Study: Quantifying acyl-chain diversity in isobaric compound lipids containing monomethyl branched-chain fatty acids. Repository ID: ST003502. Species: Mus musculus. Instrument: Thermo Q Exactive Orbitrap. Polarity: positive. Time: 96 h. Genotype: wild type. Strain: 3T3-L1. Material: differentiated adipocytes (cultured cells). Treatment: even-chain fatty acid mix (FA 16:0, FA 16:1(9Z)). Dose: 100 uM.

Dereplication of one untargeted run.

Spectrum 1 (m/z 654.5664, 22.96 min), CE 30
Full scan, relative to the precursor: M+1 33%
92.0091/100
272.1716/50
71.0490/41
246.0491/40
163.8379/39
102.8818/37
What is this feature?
Not annotated.

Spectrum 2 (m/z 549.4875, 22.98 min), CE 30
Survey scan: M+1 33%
95.0852/100 <C7H11+>
549.4837/86 <C35H65O4+ precursor>
57.0699/77 <C4H9+>
71.0854/72 <C5H11+>
81.0697/67 <C6H9+>
69.0699/61 <C5H9+>
83.0851/56 <C6H11+>
97.1011/51 <C7H13+>
67.0542/49 <C5H7+>
85.1012/46 <C6H13+>
What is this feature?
Ion C35H65O4+, likely [M+H-H2O]+ of C35H66O5; structure open. Likely class: Glycerolipids. Estimated probability 0.96.

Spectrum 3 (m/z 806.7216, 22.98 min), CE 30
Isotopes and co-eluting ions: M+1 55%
88.1118/100
71.0856/4 <C5H11+>
102.1275/4
60.0808/4
575.5064/3
92.0106/3
81.0698/3
549.4872/2
95.0851/2
69.0697/2
What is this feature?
The ion is C50H96NO6+. Likely class: Glycerolipids. Estimated probability 0.90.

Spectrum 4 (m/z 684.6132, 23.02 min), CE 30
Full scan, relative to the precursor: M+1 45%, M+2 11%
57.0700/100 <C4H9+>
411.3442/87
439.3791/66
523.4696/65 <C33H63O4+>
95.0852/48 <C7H11+>
71.0854/44 <C5H11+>
127.1113/42 <C8H15O+>
109.1012/34 <C8H13+>
85.1012/32 <C6H13+>
81.0697/25 <C6H9+>
Which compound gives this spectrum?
[M+NH4]+ of TG 38:0, C41H78O6 (rule-based lipid annotation).

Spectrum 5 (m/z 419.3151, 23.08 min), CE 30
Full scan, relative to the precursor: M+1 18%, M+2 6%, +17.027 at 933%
71.0854/100 <C5H11+>
149.0231/96 <C8H5O3+>
85.1011/62 <C6H13+>
57.0699/56 <C4H9+>
375.9140/11
128.9129/10
54.8915/8
Which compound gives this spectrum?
The ion is C26H43O4+. Likely class: Benzene and substituted derivatives. Estimated probability 1.00.

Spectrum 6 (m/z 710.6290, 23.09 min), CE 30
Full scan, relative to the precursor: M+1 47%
437.3610/100 <C27H49O4+>
411.3442/67
71.0854/58 <C5H11+>
577.5171/46 <C37H69O4+>
99.0803/46 <C6H11O+>
95.0852/39 <C7H11+>
57.0700/37 <C4H9+>
81.0698/29 <C6H9+>
83.0851/27 <C6H11+>
109.1009/22 <C8H13+>
Identity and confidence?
Level 3: TG 40:1 | C43H80O6 | [M+NH4]+.

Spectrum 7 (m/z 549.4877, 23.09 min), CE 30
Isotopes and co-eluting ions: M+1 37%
95.0852/100 <C7H11+>
549.4847/85 <C35H65O4+ precursor>
81.0697/77 <C6H9+>
57.0700/69 <C4H9+>
83.0855/68 <C6H11+>
71.0853/61 <C5H11+>
85.1010/59 <C6H13+>
69.0699/58 <C5H9+>
109.1014/46 <C8H13+>
97.1014/39 <C7H13+>
Best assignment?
Ion C35H65O4+, likely [M+H-H2O]+ of C35H66O5; structure open. Likely class: Glycerolipids. Estimated probability 0.94.

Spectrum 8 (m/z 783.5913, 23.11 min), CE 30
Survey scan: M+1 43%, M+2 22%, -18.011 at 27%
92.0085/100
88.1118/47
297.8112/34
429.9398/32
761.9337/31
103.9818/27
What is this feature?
Unknown.

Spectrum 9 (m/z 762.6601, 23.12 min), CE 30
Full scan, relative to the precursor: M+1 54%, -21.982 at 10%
491.4097/100 <C31H55O4+>
547.4697/77 <C35H63O4+>
95.0852/66 <C7H11+>
81.0698/64 <C6H9+>
121.1009/60 <C9H13+>
135.1166/55 <C10H15+>
69.0698/52 <C5H9+>
83.0854/51 <C6H11+>
311.2565/45 <C19H35O3+>
67.0541/37 <C5H7+>
What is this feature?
[M+NH4]+ of TG 44:3, C47H84O6 (rule-based lipid annotation).

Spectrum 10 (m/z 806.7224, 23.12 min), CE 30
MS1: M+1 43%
88.1117/100
74.0961/14
549.4835/11
92.0114/9
71.0854/7 <C5H11+>
571.6573/5
60.0808/4
95.0853/4
462.1672/4
69.0699/3
Identity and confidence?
The ion is C50H96NO6+. Likely class: Glycerolipids. Estimated probability 0.90.

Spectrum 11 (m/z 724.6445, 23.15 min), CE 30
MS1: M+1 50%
453.3932/100 <C28H53O4+>
95.0852/79 <C7H11+>
57.0700/70 <C4H9+>
81.0698/62 <C6H9+>
109.1012/54 <C8H13+>
71.0854/54 <C5H11+>
123.1163/52 <C9H15+>
507.4420/47
479.4084/44 <C30H55O4+>
83.0852/36 <C6H11+>
What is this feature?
Level 3: TG 41:1 | C44H82O6 | [M+NH4]+.

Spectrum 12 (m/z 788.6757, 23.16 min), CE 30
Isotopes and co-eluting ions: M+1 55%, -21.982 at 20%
81.0698/100 <C6H9+>
95.0852/94 <C7H11+>
517.4223/65 <C33H57O4+>
88.1119/65
121.1009/62 <C9H13+>
67.0541/61 <C5H7+>
83.0853/56 <C6H11+>
135.1166/53 <C10H15+>
519.4392/52 <C33H59O4+>
109.1013/49 <C8H13+>
Which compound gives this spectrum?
The ion is C49H90NO6+. Likely class: Glycerolipids. Estimated probability 0.97.

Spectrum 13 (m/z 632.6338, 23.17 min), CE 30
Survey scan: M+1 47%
264.2683/100 <C18H34N+>
282.2787/12 <C18H36NO+>
252.2691/11
92.0110/7
What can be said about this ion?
Cer 18:1;O2/24:0, C42H83NO3, [M+H-H2O]+; ceramide by its class-specific fragments.

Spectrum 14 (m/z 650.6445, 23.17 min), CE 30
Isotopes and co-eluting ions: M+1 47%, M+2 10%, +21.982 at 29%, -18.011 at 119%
264.2677/100 <C18H34N+>
252.2681/11 <C17H34N+>
282.2776/11 <C18H36NO+>
82.0653/3
92.0098/2
361.7106/2
144.0814/2
Best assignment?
Head-group and chain ions give ceramide: Cer 18:1;O2/24:0, C42H83NO3, [M+H]+. Double-bond positions are not determined.

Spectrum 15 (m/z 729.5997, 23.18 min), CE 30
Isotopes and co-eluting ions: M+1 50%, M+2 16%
729.5997/100 <C44H82NaO6+ precursor>
92.0099/37
95.0855/28 <C7H11+>
85.1009/24 <C6H13+>
71.0852/22 <C5H11+>
109.1008/21 <C8H13+>
487.3741/18 <C29H52NaO4+>
57.0700/18 <C4H9+>
475.3801/16
69.0695/15 <C5H9+>
What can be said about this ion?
Tentative composition C44H82NaO6+.

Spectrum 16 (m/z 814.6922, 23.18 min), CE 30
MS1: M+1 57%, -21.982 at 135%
81.0698/100 <C6H9+>
95.0852/93 <C7H11+>
135.1166/71 <C10H15+>
121.1015/69 <C9H13+>
109.1009/67 <C8H13+>
93.0698/67 <C7H9+>
547.4681/65
519.4380/59 <C33H59O4+>
69.0699/51 <C5H9+>
83.0851/47 <C6H11+>
Which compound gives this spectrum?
Tentative composition C51H92NO6+.

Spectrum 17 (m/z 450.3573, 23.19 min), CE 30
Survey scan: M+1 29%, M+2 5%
60.0809/100 <C3H10N+>
149.0232/9 <C8H5O3+>
92.0111/5
88.1124/2
71.0855/2
Identity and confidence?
The ion is C27H48NO4+. Estimated probability 0.97.

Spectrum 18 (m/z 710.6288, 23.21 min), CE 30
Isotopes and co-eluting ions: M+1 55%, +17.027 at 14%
411.3452/100 <C25H47O4+>
437.3604/86 <C27H49O4+>
409.3315/85 <C25H45O4+>
57.0700/78 <C4H9+>
95.0853/73 <C7H11+>
71.0855/67 <C5H11+>
83.0855/53 <C6H11+>
81.0696/47 <C6H9+>
97.1010/42 <C7H13+>
109.1009/41 <C8H13+>
Best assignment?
Lipid: TG 40:1 (C43H80O6, [M+NH4]+).

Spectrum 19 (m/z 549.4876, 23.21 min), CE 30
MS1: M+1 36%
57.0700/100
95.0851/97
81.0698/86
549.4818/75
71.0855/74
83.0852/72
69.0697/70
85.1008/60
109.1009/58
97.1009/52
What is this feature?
Unassigned.

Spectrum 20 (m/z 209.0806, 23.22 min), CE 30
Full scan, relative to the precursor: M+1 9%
149.0230/100 <C8H5O3+ loss of C3H8O>
167.0333/2
92.0081/2
Identity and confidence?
Ion C11H13O4+, likely [M+H]+ of C11H12O4; structure open. Likely class: Benzene and substituted derivatives. Estimated probability 1.00.
Structure candidates for C11H12O4 [M+H]+, most likely first: 0.27 2-propoxycarbonylbenzoic acid, CCCOC(=O)c1ccccc1C(=O)O | 0.73 other

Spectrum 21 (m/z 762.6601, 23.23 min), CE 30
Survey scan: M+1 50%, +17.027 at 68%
95.0852/100 <C7H11+>
81.0697/96 <C6H9+>
491.4099/71 <C31H55O4+>
69.0697/64 <C5H9+>
83.0851/59 <C6H11+>
135.1167/55 <C10H15+>
109.1009/54 <C8H13+>
67.0541/51 <C5H7+>
121.1008/49 <C9H13+>
521.4562/49 <C33H61O4+>
What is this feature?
[M+NH4]+ of TG 44:3, C47H84O6 (rule-based lipid annotation).

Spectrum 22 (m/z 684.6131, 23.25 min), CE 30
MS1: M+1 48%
411.3448/100 <C25H47O4+>
71.0855/54 <C5H11+>
57.0700/53 <C4H9+>
383.3148/48 <C23H43O4+>
95.0851/33 <C7H11+>
397.3297/31 <C24H45O4+>
85.1009/29 <C6H13+>
579.5320/27 <C37H71O4+>
81.0697/26 <C6H9+>
71.0490/21 <C4H7O+>
Best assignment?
Level 3: TG 38:0 | C41H78O6 | [M+NH4]+.

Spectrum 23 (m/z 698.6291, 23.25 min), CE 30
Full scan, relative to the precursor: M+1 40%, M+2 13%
71.0855/100 <C5H11+>
57.0701/94 <C4H9+>
95.0852/83 <C7H11+>
453.3928/80 <C28H53O4+>
425.3614/79 <C26H49O4+>
439.3786/67
509.4576/58
85.1010/57 <C6H13+>
81.0697/51 <C6H9+>
523.4709/41 <C33H63O4+>
Identity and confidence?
The ion is C42H84NO6+. Likely class: Glycerolipids. Estimated probability 1.00.

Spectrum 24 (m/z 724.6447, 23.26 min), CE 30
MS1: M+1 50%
57.0700/100 <C4H9+>
452.3792/80
95.0852/75 <C7H11+>
71.0855/74 <C5H11+>
81.0698/71 <C6H9+>
454.3951/59
83.0852/50 <C6H11+>
550.4886/46
466.3949/46
109.1009/44 <C8H13+>
Identity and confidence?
triacylglycerol; TG 41:1; C44H82O6; [M+NH4]+.

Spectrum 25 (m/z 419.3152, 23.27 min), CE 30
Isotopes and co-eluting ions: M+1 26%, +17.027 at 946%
71.0855/100 <C5H11+>
149.0229/84 <C8H5O3+>
85.1012/46 <C6H13+>
57.0699/41 <C4H9+>
92.0110/20
354.7958/10
141.8834/8
60.0126/6
Which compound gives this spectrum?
The ion is C26H43O4+. Likely class: Benzene and substituted derivatives. Estimated probability 1.00.

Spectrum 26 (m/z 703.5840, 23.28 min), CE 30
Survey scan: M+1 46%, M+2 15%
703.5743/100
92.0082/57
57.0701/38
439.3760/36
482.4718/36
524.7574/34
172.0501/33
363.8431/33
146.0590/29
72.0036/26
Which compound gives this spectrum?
Not annotated.

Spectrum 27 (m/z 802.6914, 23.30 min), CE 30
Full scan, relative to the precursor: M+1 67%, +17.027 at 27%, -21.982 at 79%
109.1005/100 <C8H13+>
81.0697/99 <C6H9+>
69.0697/58 <C5H9+>
95.0852/58 <C7H11+>
531.4393/55 <C34H59O4+>
135.1167/53 <C10H15+>
311.2585/53
121.1006/52 <C9H13+>
67.0541/46 <C5H7+>
102.1279/46
Identity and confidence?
The ion is C50H92NO6+. Likely class: Glycerolipids. Estimated probability 0.99.

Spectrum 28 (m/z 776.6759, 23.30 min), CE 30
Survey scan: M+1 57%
505.4230/100 <C32H57O4+>
121.1009/72 <C9H13+>
95.0852/63 <C7H11+>
81.0698/58 <C6H9+>
83.0852/53 <C6H11+>
135.1165/50 <C10H15+>
69.0698/46 <C5H9+>
533.4566/41 <C34H61O4+>
109.1009/40 <C8H13+>
67.0542/36 <C5H7+>
What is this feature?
triacylglycerol; TG 45:3; C48H86O6; [M+NH4]+. Only the total of carbons and double bonds is known.

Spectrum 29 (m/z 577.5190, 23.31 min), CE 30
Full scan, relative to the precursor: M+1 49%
577.5155/100 <C37H69O4+ precursor>
95.0853/91 <C7H11+>
57.0700/71 <C4H9+>
81.0699/67 <C6H9+>
71.0857/57 <C5H11+>
83.0857/51 <C6H11+>
69.0700/51 <C5H9+>
67.0544/46 <C5H7+>
97.1014/43 <C7H13+>
121.1011/36 <C9H13+>
Identity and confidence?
The ion is C37H69O4+. Likely class: Glycerolipids. Estimated probability 1.00.

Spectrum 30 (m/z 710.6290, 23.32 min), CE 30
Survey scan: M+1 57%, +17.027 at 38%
409.3310/100 <C25H45O4+>
411.3454/72 <C25H47O4+>
95.0856/61 <C7H11+>
71.0488/51 <C4H7O+>
71.0853/48 <C5H11+>
92.0086/42
605.5449/41
437.3613/41 <C27H49O4+>
57.0702/40 <C4H9+>
83.0858/35 <C6H11+>
What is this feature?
Ion C43H84NO6+, likely [M+NH4]+ of C43H80O6; structure open. Likely class: Glycerolipids. Estimated probability 0.98.

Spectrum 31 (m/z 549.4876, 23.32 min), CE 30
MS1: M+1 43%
81.0697/100 <C6H9+>
549.4843/93 <C35H65O4+ precursor>
95.0853/93 <C7H11+>
57.0700/89 <C4H9+>
71.0855/75 <C5H11+>
69.0698/68 <C5H9+>
83.0853/61 <C6H11+>
85.1010/50 <C6H13+>
109.1009/48 <C8H13+>
97.1010/45 <C7H13+>
Identity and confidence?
The ion is C35H65O4+. Likely class: Glycerolipids. Estimated probability 1.00.

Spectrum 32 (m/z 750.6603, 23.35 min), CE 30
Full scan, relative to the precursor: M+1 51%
535.4721/100 <C34H63O4+>
95.0852/79 <C7H11+>
81.0697/67 <C6H9+>
479.4081/63 <C30H55O4+>
83.0852/58 <C6H11+>
121.1009/52 <C9H13+>
69.0698/49 <C5H9+>
491.4109/47
57.0700/47 <C4H9+>
71.0854/45 <C5H11+>
What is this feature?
The ion is C46H88NO6+. Likely class: Glycerolipids. Estimated probability 0.99.

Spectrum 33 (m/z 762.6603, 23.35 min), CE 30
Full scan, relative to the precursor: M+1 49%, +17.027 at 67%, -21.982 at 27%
95.0852/100 <C7H11+>
549.4885/88
81.0696/64 <C6H9+>
109.1011/61 <C8H13+>
491.4083/48 <C31H55O4+>
67.0541/46 <C5H7+>
57.0698/46 <C4H9+>
69.0697/45 <C5H9+>
489.3914/43 <C31H53O4+>
83.0852/41 <C6H11+>
Identity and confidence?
triacylglycerol; TG 44:3; C47H84O6; [M+NH4]+.

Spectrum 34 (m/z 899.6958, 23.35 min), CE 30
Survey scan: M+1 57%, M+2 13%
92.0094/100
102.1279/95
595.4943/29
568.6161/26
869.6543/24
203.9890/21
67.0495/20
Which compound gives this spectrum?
Unassigned.

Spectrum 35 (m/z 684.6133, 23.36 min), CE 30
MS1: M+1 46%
383.3146/100 <C23H43O4+>
411.3473/71 <C25H47O4+>
579.5344/48 <C37H71O4+>
71.0489/42 <C4H7O+>
57.0700/39 <C4H9+>
71.0855/37 <C5H11+>
95.0856/25 <C7H11+>
85.1012/23 <C6H13+>
83.0858/21 <C6H11+>
81.0699/19 <C6H9+>
Identity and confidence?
Ion C41H82NO6+, likely [M+NH4]+ of C41H78O6; structure open. Likely class: Glycerolipids. Estimated probability 0.98.

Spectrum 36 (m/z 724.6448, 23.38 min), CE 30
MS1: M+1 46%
451.3769/100 <C28H51O4+>
57.0700/88 <C4H9+>
95.0852/77 <C7H11+>
425.3631/60
85.1009/55 <C6H13+>
81.0697/55 <C6H9+>
71.0854/55 <C5H11+>
83.0854/44 <C6H11+>
109.1012/43 <C8H13+>
563.5026/37 <C36H67O4+>
What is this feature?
[M+NH4]+ of TG 41:1, C44H82O6 (rule-based lipid annotation).

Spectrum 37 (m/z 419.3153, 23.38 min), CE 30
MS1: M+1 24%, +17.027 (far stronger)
149.0229/100 <C8H5O3+>
71.0854/90 <C5H11+>
57.0700/43 <C4H9+>
85.1009/39 <C6H13+>
355.7541/10
410.9295/8
304.2205/8
271.9346/8
68.9990/6
Which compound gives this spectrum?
The ion is C26H43O4+. Likely class: Benzene and substituted derivatives. Estimated probability 1.00.

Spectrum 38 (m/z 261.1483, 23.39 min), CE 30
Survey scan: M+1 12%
149.0230/100 <C8H5O3+>
57.0699/15 <C4H9+>
71.0855/15 <C5H11+>
121.0283/4
What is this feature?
The ion is C16H21O3+. Likely class: Benzene and substituted derivatives. Estimated probability 1.00.
